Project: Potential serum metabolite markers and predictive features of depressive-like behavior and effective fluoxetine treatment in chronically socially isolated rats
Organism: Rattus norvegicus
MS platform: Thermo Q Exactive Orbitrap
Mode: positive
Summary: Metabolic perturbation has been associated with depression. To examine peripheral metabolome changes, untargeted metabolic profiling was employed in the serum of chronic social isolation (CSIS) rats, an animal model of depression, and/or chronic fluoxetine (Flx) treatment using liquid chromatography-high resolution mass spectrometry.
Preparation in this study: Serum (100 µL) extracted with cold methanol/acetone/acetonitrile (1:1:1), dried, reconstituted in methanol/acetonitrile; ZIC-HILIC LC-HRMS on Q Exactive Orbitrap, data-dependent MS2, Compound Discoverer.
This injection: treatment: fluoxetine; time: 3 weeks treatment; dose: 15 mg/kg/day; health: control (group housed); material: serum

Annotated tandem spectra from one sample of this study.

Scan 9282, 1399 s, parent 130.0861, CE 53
1. (57.070;100) (C4H9+ (loss of C2H3NO2))
2. (70.065;37) (C4H8N+ (loss of C2H4O2))
3. (74.097;46) (C4H12N+ (loss of C2O2))
4. (84.081;66) (C5H10N+ (loss of CH2O2))
5. (85.015;18)
6. (130.087;21) (C6H12NO2+ (precursor))
What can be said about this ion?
The ion is C6H12NO2+.
Structure candidates for C6H11NO2 [M+H]+, most likely first: Pipecolic acid, O=C(O)C1CCCCN1: 34%; other: 66%

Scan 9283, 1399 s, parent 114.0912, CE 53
1. (60.015;9)
2. (67.055;10) (C5H7+ (loss of CH5NO))
3. (68.050;13) (C4H6N+ (loss of C2H6O))
4. (114.092;100) (C6H12NO+ (precursor))
What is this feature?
The ion is C6H12NO+.
Structure candidates for C6H11NO [M+H]+, most likely first: 2-(2,5-dihydro-1H-pyrrol-2-yl)ethanol, OCCC1C=CCN1: 23%; other: 77%

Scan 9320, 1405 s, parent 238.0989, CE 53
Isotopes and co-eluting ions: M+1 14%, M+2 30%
1. (67.055;3) (C5H7+ (loss of C8H10ClNO))
2. (72.937;3)
3. (89.039;10) (C7H5+ (loss of C6H12ClNO))
4. (90.047;3)
5. (99.000;4) (C5H4Cl+ (loss of C8H13NO))
6. (115.055;8) (C9H7+ (loss of C4H10ClNO))
7. (116.062;6)
8. (125.016;100) (C7H6Cl+ chlorobenzyl)
9. (128.062;9)
10. (129.070;5) (C10H9+ (loss of C3H8ClNO))
11. (152.026;4) (C8H7ClN+ (loss of C5H10O))
12. (153.070;3)
13. (163.031;7) (C10H8Cl+ (loss of C3H9NO))
14. (165.011;3) (C9H6ClO+ (loss of C4H11N))
15. (179.063;9)
16. (207.058;6)
17. (220.090;10)
18. (238.100;23) (C13H17ClNO+ (precursor))
What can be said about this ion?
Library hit: Ketamine; C13H16ClNO; [M+H]+; CNC1(c2ccccc2Cl)CCCCC1=O.

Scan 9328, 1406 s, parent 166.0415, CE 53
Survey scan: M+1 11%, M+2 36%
1. (89.039;28) (C7H5+ (loss of C2H4ClN))
2. (90.047;15) (C7H6+•)
3. (99.000;18) (C5H4Cl+ (loss of C4H5N))
4. (120.081;11)
5. (125.016;100) (C7H6Cl+ (loss of C2H3N))
What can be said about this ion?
The ion is C9H9ClN+.

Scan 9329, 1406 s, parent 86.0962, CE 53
1. (56.050;17) (C3H6N+ (loss of C2H6))
2. (58.065;40) (C3H8N+ (loss of C2H4))
3. (58.994;15)
4. (71.073;56)
5. (86.097;100) (C5H12N+ (precursor))
Identity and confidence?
The ion is C5H12N+. Class: Organonitrogen compounds.

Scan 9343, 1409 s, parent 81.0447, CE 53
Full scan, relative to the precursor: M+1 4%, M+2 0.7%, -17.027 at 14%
1. (52.968;4)
2. (53.998;11)
3. (54.034;100) (C3H4N+ (loss of HCN))
4. (70.999;5)
5. (71.060;7)
6. (81.045;45) (C4H5N2+ (precursor))
Identity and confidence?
The ion is C4H5N2+.
Structure candidates for C4H4N2 [M+H]+, most likely first: Pyrimidine, c1cncnc1: 10%; Pyrazine, c1cnccn1: 10%; other: 80%

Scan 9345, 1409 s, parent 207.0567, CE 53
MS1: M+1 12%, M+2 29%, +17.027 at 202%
1. (91.869;10)
2. (95.049;11) (C6H7O+ (loss of C6H5Cl))
3. (95.129;10)
4. (115.055;20) (C9H7+ (loss of C3H5ClO))
5. (125.016;100) (C7H6Cl+ (loss of C5H6O))
6. (128.063;10) (C10H8+•)
7. (129.070;13) (C10H9+ (loss of C2H3ClO))
8. (153.070;13) (C12H9+ (loss of H3ClO))
9. (165.010;15) (C9H6ClO+ (loss of C3H6))
10. (207.058;18) (C12H12ClO+ (precursor))
Best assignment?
The ion is C12H12ClO+.

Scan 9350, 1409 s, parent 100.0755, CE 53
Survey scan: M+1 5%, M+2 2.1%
1. (58.029;45) (C2H4NO+ (loss of C3H6))
2. (59.033;31)
3. (60.045;100) (C2H6NO+ (loss of C3H4))
4. (60.056;30)
5. (70.037;24)
Identity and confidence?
The ion is C5H10NO+.
